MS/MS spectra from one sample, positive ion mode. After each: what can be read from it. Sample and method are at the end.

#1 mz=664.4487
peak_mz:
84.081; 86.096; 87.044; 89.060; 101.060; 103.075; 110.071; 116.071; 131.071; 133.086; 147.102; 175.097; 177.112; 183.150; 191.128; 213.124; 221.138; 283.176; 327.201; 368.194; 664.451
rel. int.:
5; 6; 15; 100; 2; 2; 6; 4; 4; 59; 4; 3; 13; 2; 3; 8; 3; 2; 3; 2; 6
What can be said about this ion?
Likely formula C30H62O14 ([M+NH4]+, ion C30H66NO14+). Class: Organooxygen compounds. (p = 0.94). Retention time: 5.1 min.
Peak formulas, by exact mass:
- 87.044: C4H7O2+
- 89.060: C4H9O2+
- 131.071: C6H11O3+
- 177.112: C8H17O4+
- 664.451: precursor

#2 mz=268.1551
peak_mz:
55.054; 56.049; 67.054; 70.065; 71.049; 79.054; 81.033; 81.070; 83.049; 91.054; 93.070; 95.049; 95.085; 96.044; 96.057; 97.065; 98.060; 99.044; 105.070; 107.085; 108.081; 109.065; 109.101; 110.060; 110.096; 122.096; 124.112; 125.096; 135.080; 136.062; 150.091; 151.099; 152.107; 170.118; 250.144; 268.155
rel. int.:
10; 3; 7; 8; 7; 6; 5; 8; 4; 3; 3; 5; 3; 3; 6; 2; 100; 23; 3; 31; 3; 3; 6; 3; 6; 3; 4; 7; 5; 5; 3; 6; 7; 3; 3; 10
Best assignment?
The ion is C14H22NO4+. (p = 1.00). Retention time: 5.1 min.
Peak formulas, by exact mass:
- 55.054: C4H7+
- 67.054: C5H7+
- 70.065: C4H8N+
- 71.049: C4H7O+
- 79.054: C6H7+
- 81.033: C5H5O+
- 81.070: C6H9+
- 95.049: C6H7O+
- 98.060: C5H8NO+
- 99.044: C5H7O2+
- 107.085: C8H11+
- 109.101: C8H13+
- 110.096: C7H12N+
- 125.096: C8H13O+
- 135.080: C9H11O+
- 152.107: C9H14NO+
- 268.155: precursor

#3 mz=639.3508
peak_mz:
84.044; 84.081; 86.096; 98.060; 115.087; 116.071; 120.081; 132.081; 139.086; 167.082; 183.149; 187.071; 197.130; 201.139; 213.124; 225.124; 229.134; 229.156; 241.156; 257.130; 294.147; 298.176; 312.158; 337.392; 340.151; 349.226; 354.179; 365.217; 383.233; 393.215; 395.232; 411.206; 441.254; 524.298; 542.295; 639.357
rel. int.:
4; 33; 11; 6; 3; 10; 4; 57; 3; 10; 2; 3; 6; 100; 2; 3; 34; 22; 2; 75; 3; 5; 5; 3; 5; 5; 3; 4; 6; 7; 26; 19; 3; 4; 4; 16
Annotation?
Likely formula C33H46N6O7 ([M+H]+, ion C33H47N6O7+). (p = 0.95). Retention time: 5.2 min.
Peak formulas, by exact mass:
- 84.044: C4H6NO+
- 84.081: C5H10N+
- 86.096: C5H12N+
- 98.060: C5H8NO+
- 116.071: C5H10NO2+
- 132.081: C9H10N+
- 167.082: C8H11N2O2+
- 201.139: C13H17N2+
- 229.134: C14H17N2O+
- 298.176: C14H24N3O4+
- 340.151: C15H22N3O6+
- 383.233: C23H31N2O3+
- 639.357: precursor

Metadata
Organism or sample type: Burkholderia
Instrument: Orbitrap ID-X
Preparation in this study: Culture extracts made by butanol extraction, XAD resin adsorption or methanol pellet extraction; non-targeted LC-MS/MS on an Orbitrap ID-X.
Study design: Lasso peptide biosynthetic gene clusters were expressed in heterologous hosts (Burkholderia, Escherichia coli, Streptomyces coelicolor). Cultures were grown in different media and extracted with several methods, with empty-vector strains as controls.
Sample: extract: XAD resin; method: Orbitrap ID-X LC-MS/MS
Data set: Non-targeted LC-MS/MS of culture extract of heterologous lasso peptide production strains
